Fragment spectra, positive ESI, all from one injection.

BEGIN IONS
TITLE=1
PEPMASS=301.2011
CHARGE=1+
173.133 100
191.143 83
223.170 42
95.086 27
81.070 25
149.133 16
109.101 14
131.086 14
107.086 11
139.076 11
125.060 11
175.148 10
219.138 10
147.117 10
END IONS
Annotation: Peaks explained: 223.170 C14H23O2+, 191.143 C13H19O+, 173.133 C13H17+, 95.086 C7H11+. Ion C16H29O5+, likely [M+H]+ of C16H28O5; structure open. Confidence 0.96. Retention 9.1 min.

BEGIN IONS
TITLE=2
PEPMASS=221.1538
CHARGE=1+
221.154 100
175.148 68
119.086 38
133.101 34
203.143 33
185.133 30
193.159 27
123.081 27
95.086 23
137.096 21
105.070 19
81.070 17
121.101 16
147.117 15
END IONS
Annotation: Composition C14H21O2+; not identified further. Confidence 1.00. Retention 9.3 min.

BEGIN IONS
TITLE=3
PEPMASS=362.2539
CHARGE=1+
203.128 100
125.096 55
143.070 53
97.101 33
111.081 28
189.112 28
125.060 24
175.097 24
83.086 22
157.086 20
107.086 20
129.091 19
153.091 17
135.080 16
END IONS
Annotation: Composition C18H36NO6+; not identified further. Confidence 0.99. Retention 9.4 min.

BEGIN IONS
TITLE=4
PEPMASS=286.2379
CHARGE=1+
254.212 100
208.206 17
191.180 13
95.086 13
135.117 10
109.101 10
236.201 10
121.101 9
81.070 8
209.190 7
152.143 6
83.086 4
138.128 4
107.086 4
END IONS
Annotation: Fragment formulas: 254.212 C15H28NO2+, 208.206 C14H26N+, 191.180 C14H23+, 95.086 C7H11+. Composition C16H32NO3+; not identified further. Confidence 1.00. Retention 9.4 min.

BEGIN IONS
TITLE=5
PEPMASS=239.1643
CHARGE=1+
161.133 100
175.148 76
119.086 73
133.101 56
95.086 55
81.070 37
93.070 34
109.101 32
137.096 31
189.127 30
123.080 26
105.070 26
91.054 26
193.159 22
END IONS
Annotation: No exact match. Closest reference: Brassylic acid, O=C(O)CCCCCCCCCCCC(=O)O ([M+H-H2O]+ 227.1642), shifted by +12.0000 (+C). That gives C14H23O3+. The link is tentative. Retention 9.4 min.

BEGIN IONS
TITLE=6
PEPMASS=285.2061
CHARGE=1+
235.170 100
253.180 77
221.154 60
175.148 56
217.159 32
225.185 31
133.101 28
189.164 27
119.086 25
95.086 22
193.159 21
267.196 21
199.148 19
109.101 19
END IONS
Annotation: Peaks explained: 253.180 C15H25O3+, 235.170 C15H23O2+, 225.185 C14H25O2+, 221.154 C14H21O2+, 217.159 C15H21O+, 175.148 C13H19+. Ion C16H29O4+, likely [M+H]+ of C16H28O4; structure open. Confidence 0.85. Retention 9.2 min.

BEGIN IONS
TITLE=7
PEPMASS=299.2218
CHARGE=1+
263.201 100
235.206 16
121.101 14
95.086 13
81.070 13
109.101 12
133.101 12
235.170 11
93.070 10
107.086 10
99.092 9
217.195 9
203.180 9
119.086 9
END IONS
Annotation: Composition C17H31O4+; not identified further. Confidence 1.00. Retention 9.3 min.

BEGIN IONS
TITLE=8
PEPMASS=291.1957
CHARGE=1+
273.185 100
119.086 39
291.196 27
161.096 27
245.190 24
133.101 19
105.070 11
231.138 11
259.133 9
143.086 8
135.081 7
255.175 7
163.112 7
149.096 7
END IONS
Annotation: Composition C18H27O3+; not identified further. Confidence 1.00. Retention 9.1 min.

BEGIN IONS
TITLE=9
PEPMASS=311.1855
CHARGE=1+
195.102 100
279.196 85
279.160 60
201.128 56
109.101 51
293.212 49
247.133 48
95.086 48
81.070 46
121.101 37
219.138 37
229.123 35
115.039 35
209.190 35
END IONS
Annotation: Fragments: 279.160 C16H23O4+, 201.128 C14H17O+, 195.102 C11H15O3+, 109.101 C8H13+. Composition C17H27O5+; not identified further. Confidence 0.96. Retention 9.4 min.

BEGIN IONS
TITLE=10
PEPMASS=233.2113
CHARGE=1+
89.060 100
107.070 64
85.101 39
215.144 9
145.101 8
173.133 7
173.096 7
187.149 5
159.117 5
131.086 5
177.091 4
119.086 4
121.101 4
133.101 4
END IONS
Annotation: Peaks explained: 107.070 C4H11O3+, 85.101 C6H13+. Ion C13H29O3+, likely [M+H]+ of C13H28O3; structure open. Confidence 0.97. Retention 9.4 min.
Chance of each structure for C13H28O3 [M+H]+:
  2-(2-nonoxyethoxy)ethanol, CCCCCCCCCOCCOCCO, p=0.27
  2-[2-(7-methyloctoxy)ethoxy]ethanol, CC(C)CCCCCCOCCOCCO, p=0.10
  other, p=0.63

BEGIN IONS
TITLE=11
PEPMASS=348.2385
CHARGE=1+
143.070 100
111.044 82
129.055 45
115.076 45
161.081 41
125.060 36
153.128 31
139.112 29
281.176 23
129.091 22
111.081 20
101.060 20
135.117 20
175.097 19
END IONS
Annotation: Ion C17H34NO6+, likely [M+NH4]+ of C17H30O6; structure open. Class: Fatty Acyls. Confidence 0.96. Retention 9.1 min.

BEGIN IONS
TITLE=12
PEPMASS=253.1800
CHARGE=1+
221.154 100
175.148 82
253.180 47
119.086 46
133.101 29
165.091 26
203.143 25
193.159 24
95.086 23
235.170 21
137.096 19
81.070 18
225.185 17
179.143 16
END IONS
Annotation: Fragment formulas: 221.154 C14H21O2+, 203.143 C14H19O+, 175.148 C13H19+, 165.091 C10H13O2+, 133.101 C10H13+, 119.086 C9H11+. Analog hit: Methyl jasmonate | CCC=CCC1C(=O)CCC1CC(=O)OC | [M+H]+ | delta +28.0313 | +C2H4. Formula C15H24O3, [M+H]+. The link is tentative. Retention 9.4 min.

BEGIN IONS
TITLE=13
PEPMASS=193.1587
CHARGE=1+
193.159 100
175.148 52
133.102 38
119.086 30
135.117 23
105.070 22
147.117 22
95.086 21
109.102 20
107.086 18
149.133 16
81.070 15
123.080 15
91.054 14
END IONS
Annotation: Composition C13H21O+; not identified further. Class: Prenol lipids. Confidence 1.00. Retention 9.4 min.

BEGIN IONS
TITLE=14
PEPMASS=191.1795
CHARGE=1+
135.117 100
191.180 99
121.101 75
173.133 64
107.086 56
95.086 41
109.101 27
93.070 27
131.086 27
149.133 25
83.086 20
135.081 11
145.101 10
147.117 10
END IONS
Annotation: Fragment formulas: 135.117 C10H15+, 121.101 C9H13+. Composition C14H23+; not identified further. Confidence 1.00. Retention 9.2 min.

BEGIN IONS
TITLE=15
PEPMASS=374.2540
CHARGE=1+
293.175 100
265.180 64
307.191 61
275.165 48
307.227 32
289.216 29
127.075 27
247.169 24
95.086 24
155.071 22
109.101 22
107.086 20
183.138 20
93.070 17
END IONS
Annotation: Peaks explained: 307.191 C18H27O4+, 293.175 C17H25O4+, 265.180 C16H25O3+. Ion C19H36NO6+, likely [M+NH4]+ of C19H32O6; structure open. Confidence 0.95. Retention 9.4 min.

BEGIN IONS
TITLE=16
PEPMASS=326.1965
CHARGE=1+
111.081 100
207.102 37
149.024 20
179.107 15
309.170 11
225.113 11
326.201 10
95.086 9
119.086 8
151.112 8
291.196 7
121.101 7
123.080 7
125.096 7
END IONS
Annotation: Main product ions: 309.170 C17H25O5+, 225.113 C12H17O4+, 207.102 C12H15O3+, 179.107 C11H15O2+, 149.024 C8H5O3+, 111.081 C7H11O+. Best ion formula, uncertain: C17H28NO5+. Confidence 0.88. Retention 9.2 min.

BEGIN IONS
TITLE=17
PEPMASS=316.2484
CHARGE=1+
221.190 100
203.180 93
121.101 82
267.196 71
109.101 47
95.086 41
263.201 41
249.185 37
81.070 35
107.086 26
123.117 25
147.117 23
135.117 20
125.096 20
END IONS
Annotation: Composition C17H34NO4+; not identified further. Confidence 1.00. Retention 9.3 min.

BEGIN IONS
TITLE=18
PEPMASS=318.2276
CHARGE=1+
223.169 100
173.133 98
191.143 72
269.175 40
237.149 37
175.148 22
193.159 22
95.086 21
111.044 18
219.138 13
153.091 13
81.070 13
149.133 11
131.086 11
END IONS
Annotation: Composition C16H32NO5+; not identified further. Confidence 1.00. Retention 9.2 min.

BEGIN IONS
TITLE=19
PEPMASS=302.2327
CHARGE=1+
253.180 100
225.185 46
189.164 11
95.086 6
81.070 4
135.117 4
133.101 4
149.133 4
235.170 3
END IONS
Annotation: Composition C16H32NO4+; not identified further. Confidence 1.00. Retention 9.2 min.

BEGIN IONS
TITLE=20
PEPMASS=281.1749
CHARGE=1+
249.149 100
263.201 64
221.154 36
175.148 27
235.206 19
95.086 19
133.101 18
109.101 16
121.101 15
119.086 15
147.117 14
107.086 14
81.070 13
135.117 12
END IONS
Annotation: Composition C16H25O4+; not identified further. Class: Prenol lipids. Possibly formed in the source. Confidence 1.00. Retention 9.3 min.

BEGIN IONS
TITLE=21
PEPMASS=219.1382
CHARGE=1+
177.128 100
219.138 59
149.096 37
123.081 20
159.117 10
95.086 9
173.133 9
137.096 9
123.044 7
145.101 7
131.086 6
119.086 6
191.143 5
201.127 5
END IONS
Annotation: Composition C14H19O2+; not identified further. Confidence 1.00. Retention 9.2 min.

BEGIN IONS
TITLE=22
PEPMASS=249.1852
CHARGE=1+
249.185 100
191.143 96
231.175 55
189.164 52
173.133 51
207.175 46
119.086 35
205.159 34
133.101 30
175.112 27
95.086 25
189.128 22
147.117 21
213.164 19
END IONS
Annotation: Fragment formulas: 231.175 C16H23O+, 191.143 C13H19O+, 189.164 C14H21+. Composition C16H25O2+; not identified further. Confidence 1.00. Retention 9.1 min.

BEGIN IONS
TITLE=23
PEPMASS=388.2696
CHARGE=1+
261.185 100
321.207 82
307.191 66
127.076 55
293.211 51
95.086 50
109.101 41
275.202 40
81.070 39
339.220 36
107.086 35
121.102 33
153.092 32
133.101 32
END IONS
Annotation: Ion C20H38NO6+, likely [M+NH4]+ of C20H34O6; structure open. Confidence 0.96. Retention 9.3 min.

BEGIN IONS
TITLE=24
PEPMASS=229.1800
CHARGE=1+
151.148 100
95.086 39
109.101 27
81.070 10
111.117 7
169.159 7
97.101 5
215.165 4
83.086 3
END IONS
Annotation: Fragment formulas: 151.148 C11H19+, 109.101 C8H13+, 95.086 C7H11+. Ion C13H25O3+, likely [M+H]+ of C13H24O3; structure open. Confidence 0.97. Retention 9.1 min.

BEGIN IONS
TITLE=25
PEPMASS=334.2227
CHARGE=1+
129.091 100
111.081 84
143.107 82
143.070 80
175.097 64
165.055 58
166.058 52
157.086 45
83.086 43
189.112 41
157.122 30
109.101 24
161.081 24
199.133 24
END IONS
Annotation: Ion C16H32NO6+, likely [M+NH4]+ of C16H28O6; structure open. Confidence 0.96. Retention 9.3 min.

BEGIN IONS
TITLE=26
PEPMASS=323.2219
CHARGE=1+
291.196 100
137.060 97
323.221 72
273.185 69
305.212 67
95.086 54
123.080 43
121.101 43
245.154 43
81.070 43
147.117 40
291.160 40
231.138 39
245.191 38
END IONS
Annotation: Composition C19H31O4+; not identified further. Confidence 1.00. Retention 9.2 min.

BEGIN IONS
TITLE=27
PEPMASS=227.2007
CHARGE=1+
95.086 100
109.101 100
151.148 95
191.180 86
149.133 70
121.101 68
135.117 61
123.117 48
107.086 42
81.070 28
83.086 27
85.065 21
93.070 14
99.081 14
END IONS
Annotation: Assigned ions: 109.101 C8H13+, 95.086 C7H11+. Composition C14H27O2+; not identified further. Confidence 1.00. Retention 9.2 min.

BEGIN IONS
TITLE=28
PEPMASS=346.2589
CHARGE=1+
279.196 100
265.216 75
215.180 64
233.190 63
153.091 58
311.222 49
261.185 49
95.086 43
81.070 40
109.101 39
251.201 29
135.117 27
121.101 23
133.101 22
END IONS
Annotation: Fragment formulas: 279.196 C17H27O3+, 265.216 C17H29O2+, 233.190 C16H25O+, 215.180 C16H23+. Composition C18H36NO5+; not identified further. Confidence 1.00. Retention 9.2 min.

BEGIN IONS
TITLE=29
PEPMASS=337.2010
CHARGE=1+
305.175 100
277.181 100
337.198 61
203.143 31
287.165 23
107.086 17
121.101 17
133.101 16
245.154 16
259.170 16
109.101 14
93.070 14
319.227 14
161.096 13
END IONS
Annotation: Not annotated. Retention 9.4 min.

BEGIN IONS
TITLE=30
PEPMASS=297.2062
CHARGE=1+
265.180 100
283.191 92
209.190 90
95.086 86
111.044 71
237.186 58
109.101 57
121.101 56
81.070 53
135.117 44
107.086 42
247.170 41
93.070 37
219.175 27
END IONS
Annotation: Fragment formulas: 283.191 C16H27O4+, 265.180 C16H25O3+, 209.190 C14H25O+. Composition C17H29O4+; not identified further. Confidence 0.97. Retention 9.4 min.

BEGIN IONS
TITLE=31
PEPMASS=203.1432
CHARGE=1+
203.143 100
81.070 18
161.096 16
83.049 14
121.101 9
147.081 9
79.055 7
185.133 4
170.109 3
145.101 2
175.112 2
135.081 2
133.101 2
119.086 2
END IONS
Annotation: Assigned ions: 161.096 C11H13O+, 147.081 C10H11O+, 121.101 C9H13+, 83.049 C5H7O+, 81.070 C6H9+, 79.055 C6H7+. Composition C14H19O+; not identified further. Confidence 1.00. Retention 9.3 min.

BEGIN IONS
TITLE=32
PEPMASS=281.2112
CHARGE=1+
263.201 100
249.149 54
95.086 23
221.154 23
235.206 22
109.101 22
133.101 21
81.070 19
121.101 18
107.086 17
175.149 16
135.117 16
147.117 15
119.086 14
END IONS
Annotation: Composition C17H29O3+; not identified further. Confidence 1.00. Retention 9.3 min.

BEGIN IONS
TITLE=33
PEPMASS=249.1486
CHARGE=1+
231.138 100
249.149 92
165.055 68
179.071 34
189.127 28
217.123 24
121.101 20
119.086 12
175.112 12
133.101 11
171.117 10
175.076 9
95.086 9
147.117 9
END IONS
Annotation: Main product ions: 231.138 C15H19O2+, 189.127 C13H17O+, 179.071 C10H11O3+, 165.055 C9H9O3+. Composition C15H21O3+; not identified further. Confidence 1.00. Retention 9.2 min.

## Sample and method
Source given for the study: environmental samples
Extract: PPL solid-phase extraction
Material: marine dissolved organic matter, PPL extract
Method: laboratory 1
Study: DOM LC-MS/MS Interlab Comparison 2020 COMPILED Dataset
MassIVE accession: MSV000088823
